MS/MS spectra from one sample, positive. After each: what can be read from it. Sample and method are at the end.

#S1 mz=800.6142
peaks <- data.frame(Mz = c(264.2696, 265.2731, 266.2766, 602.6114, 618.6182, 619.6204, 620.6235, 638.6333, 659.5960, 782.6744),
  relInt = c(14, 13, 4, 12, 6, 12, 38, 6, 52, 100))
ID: Level 3: PE 40:2 | C45H86NO8P | [M+H]+. It comes off at 8.1 min.
Annotated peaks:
m/z 264.2696 C18H34N+
m/z 618.6182 C41H80NO2+
m/z 659.5960 C43H79O4+

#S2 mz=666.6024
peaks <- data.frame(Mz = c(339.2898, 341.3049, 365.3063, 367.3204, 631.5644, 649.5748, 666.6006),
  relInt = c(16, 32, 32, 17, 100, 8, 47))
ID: DG 38:2, C41H76O5, [M+NH4]+; diacylglycerol by its class-specific fragments. Sum composition; the individual chains are not resolved. It comes off at 8.6 min.
Annotated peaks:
m/z 339.2898 C21H39O3+
m/z 341.3049 C21H41O3+
m/z 365.3063 C23H41O3+
m/z 367.3204 C23H43O3+
m/z 631.5644 C41H75O4+ (H2O + NH3 lost)
m/z 649.5748 C41H77O5+ (NH3 lost)
m/z 666.6006 C41H80NO5+ precursor

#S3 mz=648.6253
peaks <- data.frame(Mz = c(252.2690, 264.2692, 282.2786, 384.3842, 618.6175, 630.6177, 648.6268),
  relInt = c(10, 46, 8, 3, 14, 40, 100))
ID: Fragments are those of a ceramide. Mass fits Cer 18:1;O2/24:1, C42H81NO3, as [M+H]+. It comes off at 8.3 min.
Annotated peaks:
m/z 252.2690 C17H34N+
m/z 264.2692 C18H34N+
m/z 282.2786 C18H36NO+
m/z 384.3842 C24H50NO2+
m/z 618.6175 C41H80NO2+ (CH2O lost)
m/z 630.6177 C42H80NO2+ (H2O lost)
m/z 648.6268 C42H82NO3+ precursor

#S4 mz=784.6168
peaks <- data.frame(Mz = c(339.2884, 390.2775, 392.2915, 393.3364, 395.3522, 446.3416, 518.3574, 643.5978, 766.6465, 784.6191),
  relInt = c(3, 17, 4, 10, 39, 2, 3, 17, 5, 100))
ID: Likely formula C45H86NO7P ([M+H]+, ion C45H87NO7P+). It comes off at 8.4 min.
Annotated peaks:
m/z 339.2884 C21H39O3+
m/z 392.2915 C20H43NO4P+
m/z 393.3364 C25H45O3+
m/z 395.3522 C25H47O3+
m/z 446.3416 C24H49NO4P+
m/z 784.6191 C45H87NO7P+ precursor

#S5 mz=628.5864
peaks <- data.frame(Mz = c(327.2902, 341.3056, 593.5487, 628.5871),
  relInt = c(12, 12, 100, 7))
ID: Likely formula C38H74O5 ([M+NH4]+, ion C38H78NO5+). It comes off at 8.7 min.
Annotated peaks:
m/z 327.2902 C20H39O3+
m/z 341.3056 C21H41O3+
m/z 593.5487 C38H73O4+ (H2O + NH3 lost)
m/z 628.5871 C38H78NO5+ precursor

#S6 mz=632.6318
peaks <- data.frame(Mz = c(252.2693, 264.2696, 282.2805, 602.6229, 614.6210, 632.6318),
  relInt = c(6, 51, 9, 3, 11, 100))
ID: Ion formula C42H82NO2+; adduct and structure open. It comes off at 8.4 min.
Annotated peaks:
m/z 252.2693 C17H34N+
m/z 264.2696 C18H34N+
m/z 282.2805 C18H36NO+
m/z 602.6229 C41H80NO+ (CH2O lost)
m/z 614.6210 C42H80NO+ (H2O lost)
m/z 632.6318 C42H82NO2+ precursor

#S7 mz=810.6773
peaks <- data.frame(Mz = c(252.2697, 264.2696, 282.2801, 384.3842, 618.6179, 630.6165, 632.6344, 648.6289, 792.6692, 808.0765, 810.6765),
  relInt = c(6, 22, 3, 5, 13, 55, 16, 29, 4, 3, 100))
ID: Level 3: HexCer 18:1;O2/24:1 | C48H91NO8 | [M+H]+. It comes off at 8.3 min.
Annotated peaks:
m/z 252.2697 C17H34N+
m/z 264.2696 C18H34N+
m/z 282.2801 C18H36NO+
m/z 384.3842 C24H50NO2+
m/z 618.6179 C41H80NO2+
m/z 630.6165 C42H80NO2+
m/z 632.6344 C42H82NO2+
m/z 648.6289 C42H82NO3+
m/z 792.6692 C48H90NO7+ (H2O lost)
m/z 810.6765 C48H92NO8+ precursor

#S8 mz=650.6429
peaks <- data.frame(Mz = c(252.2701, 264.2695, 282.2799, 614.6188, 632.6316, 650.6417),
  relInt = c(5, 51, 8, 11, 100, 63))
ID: Cer 18:1;O2/24:0, C42H83NO3, [M+H]+; ceramide by its class-specific fragments. Double-bond positions are not determined. It comes off at 8.4 min.
Annotated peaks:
m/z 252.2701 C17H34N+
m/z 264.2695 C18H34N+
m/z 282.2799 C18H36NO+
m/z 632.6316 C42H82NO2+ (H2O lost)
m/z 650.6417 C42H84NO3+ precursor

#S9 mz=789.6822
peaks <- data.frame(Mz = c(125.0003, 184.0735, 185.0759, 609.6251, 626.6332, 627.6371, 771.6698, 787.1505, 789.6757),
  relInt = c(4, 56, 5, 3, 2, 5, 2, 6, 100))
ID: [M+H]+ of SM 40:0;O2, C45H93N2O6P (rule-based lipid annotation). It comes off at 8.1 min.
Annotated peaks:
m/z 125.0003 C2H6O4P+
m/z 184.0735 C5H15NO4P+
m/z 627.6371 C39H83N2O3+

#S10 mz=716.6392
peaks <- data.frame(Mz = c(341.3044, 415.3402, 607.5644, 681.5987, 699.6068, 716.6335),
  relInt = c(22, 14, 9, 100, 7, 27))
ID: No confident match or formula. It comes off at 8.5 min.

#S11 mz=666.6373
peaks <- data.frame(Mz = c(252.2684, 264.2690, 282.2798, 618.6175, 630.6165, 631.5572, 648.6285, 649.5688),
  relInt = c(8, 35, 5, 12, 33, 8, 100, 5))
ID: [M+H]+ of Cer 42:1;O3, C42H83NO4. It comes off at 8.3 min.
Annotated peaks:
m/z 252.2684 C17H34N+
m/z 264.2690 C18H34N+
m/z 282.2798 C18H36NO+
m/z 618.6175 C41H80NO2+ (CH4O2 lost)
m/z 630.6165 C42H80NO2+ (2 H2O lost)
m/z 648.6285 C42H82NO3+ (H2O lost)

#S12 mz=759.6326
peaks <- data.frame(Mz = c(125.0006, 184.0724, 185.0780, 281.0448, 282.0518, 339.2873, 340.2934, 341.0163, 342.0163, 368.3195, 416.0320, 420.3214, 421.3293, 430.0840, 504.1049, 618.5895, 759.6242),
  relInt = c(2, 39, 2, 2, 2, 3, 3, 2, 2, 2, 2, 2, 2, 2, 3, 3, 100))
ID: Fragments are those of a sphingomyelin. Mass fits SM 38:1;O2, C43H87N2O6P, as [M+H]+. It comes off at 8.6 min.
Annotated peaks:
m/z 125.0006 C2H6O4P+
m/z 184.0724 C5H15NO4P+

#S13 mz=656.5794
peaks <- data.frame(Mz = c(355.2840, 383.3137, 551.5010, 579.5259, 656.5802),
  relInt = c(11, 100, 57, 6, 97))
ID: [M+NH4]+ of TG 36:0, C39H74O6 (rule-based lipid annotation). It comes off at 8.9 min.
Annotated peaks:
m/z 355.2840 C21H39O4+
m/z 383.3137 C23H43O4+
m/z 551.5010 C35H67O4+
m/z 656.5802 C39H78NO6+ precursor

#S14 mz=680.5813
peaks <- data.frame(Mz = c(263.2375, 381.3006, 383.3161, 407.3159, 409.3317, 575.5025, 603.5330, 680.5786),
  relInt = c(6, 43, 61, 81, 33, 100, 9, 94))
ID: Likely formula C41H74O6 ([M+NH4]+, ion C41H78NO6+). It comes off at 8.6 min.
Annotated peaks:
m/z 263.2375 C18H31O+
m/z 381.3006 C23H41O4+
m/z 383.3161 C23H43O4+
m/z 407.3159 C25H43O4+
m/z 409.3317 C25H45O4+
m/z 575.5025 C37H67O4+
m/z 603.5330 C39H71O4+ (C2H7NO2 lost)
m/z 680.5786 C41H78NO6+ precursor

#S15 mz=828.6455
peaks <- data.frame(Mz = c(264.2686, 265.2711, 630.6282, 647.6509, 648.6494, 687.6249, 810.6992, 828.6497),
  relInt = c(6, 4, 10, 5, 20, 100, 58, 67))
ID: phosphatidylethanolamine; PE 42:2; C47H90NO8P; [M+H]+. It comes off at 8.6 min.
Annotated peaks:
m/z 264.2686 C18H34N+
m/z 828.6497 C47H91NO8P+ precursor

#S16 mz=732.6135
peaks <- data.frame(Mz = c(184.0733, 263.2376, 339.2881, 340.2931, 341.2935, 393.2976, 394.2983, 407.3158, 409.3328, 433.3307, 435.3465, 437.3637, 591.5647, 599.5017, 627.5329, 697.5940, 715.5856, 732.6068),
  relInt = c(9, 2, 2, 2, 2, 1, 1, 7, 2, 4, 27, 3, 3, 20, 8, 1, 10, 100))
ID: [M+NH4]+ of TG 42:4, C45H78O6 (rule-based lipid annotation). It comes off at 8.7 min.
Annotated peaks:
m/z 263.2376 C18H31O+
m/z 339.2881 C21H39O3+
m/z 394.2983 C23H40NO4+
m/z 407.3158 C25H43O4+
m/z 409.3328 C25H45O4+
m/z 433.3307 C27H45O4+
m/z 435.3465 C27H47O4+
m/z 437.3637 C27H49O4+
m/z 599.5017 C39H67O4+
m/z 627.5329 C41H71O4+
m/z 715.5856 C45H79O6+ (NH3 lost)
m/z 732.6068 C45H82NO6+ precursor

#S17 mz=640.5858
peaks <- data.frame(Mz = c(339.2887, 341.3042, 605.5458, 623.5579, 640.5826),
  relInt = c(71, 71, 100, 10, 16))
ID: Head-group and chain ions give diacylglycerol: DG 18:0_18:1, C39H74O5, [M+NH4]+. Chain lengths come from the fragments; sn-positions and double-bond positions are open. It comes off at 8.5 min.
Annotated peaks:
m/z 339.2887 C21H39O3+
m/z 341.3042 C21H41O3+
m/z 623.5579 C39H75O5+ (NH3 lost)
m/z 640.5826 C39H78NO5+ precursor

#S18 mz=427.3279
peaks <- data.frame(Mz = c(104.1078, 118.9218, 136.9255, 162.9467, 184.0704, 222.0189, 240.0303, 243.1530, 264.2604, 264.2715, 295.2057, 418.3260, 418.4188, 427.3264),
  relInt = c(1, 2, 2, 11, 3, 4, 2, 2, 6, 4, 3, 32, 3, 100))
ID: No confident match or formula. It comes off at 8.6 min.

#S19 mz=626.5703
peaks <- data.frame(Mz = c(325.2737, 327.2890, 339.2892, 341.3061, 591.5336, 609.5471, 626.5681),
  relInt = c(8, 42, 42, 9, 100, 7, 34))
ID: Level 3: DG 17:0_18:1 | C38H72O5 | [M+NH4]+. It comes off at 8.3 min.
Annotated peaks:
m/z 325.2737 C20H37O3+
m/z 327.2890 C20H39O3+
m/z 339.2892 C21H39O3+
m/z 341.3061 C21H41O3+
m/z 591.5336 C38H71O4+ (H2O + NH3 lost)
m/z 609.5471 C38H73O5+ (NH3 lost)
m/z 626.5681 C38H76NO5+ precursor

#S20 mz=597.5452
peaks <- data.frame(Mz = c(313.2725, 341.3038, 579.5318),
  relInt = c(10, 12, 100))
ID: Likely formula C37H72O5 ([M+H]+, ion C37H73O5+). It comes off at 8.5 min.
Annotated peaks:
m/z 313.2725 C19H37O3+
m/z 341.3038 C21H41O3+
m/z 579.5318 C37H71O4+ (H2O lost)

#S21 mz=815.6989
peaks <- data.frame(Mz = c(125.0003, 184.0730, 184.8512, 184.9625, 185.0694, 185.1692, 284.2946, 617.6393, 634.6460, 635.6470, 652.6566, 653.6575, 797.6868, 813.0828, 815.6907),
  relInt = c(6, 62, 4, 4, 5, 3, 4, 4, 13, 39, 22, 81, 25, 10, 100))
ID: Lipid: SM 42:1;O2 (C47H95N2O6P, [M+H]+). Only the total of carbons and double bonds is known. It comes off at 8.5 min.
Annotated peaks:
m/z 125.0003 C2H6O4P+
m/z 184.0730 C5H15NO4P+
m/z 185.0694 C4H14N2O4P+
m/z 284.2946 C18H38NO+
m/z 617.6393 C41H81N2O+
m/z 797.6868 C47H94N2O5P+ (H2O lost)

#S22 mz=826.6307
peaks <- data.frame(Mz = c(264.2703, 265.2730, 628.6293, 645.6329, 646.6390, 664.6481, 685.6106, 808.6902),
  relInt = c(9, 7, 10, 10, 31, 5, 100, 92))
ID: phosphatidylethanolamine; PE 42:3; C47H88NO8P; [M+H]+. It comes off at 8.2 min.
Annotated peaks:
m/z 264.2703 C18H34N+
m/z 685.6106 C45H81O4+

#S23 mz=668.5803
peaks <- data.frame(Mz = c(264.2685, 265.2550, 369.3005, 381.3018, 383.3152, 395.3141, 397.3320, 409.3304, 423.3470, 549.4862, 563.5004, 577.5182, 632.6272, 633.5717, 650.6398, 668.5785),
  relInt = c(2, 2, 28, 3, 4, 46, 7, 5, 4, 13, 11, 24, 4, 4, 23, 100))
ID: Best ion formula, uncertain: C40H78NO6+. It comes off at 8.7 min.
Annotated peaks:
m/z 264.2685 C18H34N+
m/z 369.3005 C22H41O4+
m/z 381.3018 C23H41O4+
m/z 383.3152 C23H43O4+
m/z 395.3141 C24H43O4+
m/z 397.3320 C24H45O4+
m/z 409.3304 C25H45O4+
m/z 423.3470 C26H47O4+
m/z 549.4862 C35H65O4+
m/z 577.5182 C37H69O4+ (C3H9NO2 lost)
m/z 668.5785 C40H78NO6+ precursor

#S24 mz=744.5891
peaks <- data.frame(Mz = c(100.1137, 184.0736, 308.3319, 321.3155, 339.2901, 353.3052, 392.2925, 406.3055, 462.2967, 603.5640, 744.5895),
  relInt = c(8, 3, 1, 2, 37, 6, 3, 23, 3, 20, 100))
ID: Ion formula C42H83NO7P+; adduct and structure open. Likely class: Glycerophospholipids. It comes off at 8.1 min.
Annotated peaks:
m/z 184.0736 C5H15NO4P+
m/z 308.3319 C21H42N+
m/z 321.3155 C22H41O+
m/z 339.2901 C21H39O3+
m/z 353.3052 C22H41O3+
m/z 392.2925 C20H43NO4P+
m/z 462.2967 C23H45NO6P+
m/z 744.5895 C42H83NO7P+ precursor

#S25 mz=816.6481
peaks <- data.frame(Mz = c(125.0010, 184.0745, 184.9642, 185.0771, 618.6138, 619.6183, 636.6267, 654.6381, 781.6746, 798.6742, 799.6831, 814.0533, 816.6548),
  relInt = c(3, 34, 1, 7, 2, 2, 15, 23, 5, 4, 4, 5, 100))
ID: Fragments are those of a phosphatidylcholine. Mass fits PC 38:1, C46H90NO8P, as [M+H]+. It comes off at 8.1 min.
Annotated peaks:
m/z 125.0010 C2H6O4P+
m/z 184.0745 C5H15NO4P+
m/z 619.6183 C45H79+
m/z 636.6267 C41H82NO3+
m/z 654.6381 C41H84NO4+
m/z 816.6548 C46H91NO8P+ precursor

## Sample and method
Species: Mus musculus
Sample: material: sciatic nerve; method: QTOF positive mode; strain: BKS (C57BLKS/J); time: 36 weeks of age; treatment: high-fat diet (54% kcal lard); genotype: wild type
Project: Metabolomics Workbench ST000780 - GNPS - High fat diet and sciatic nerves functions
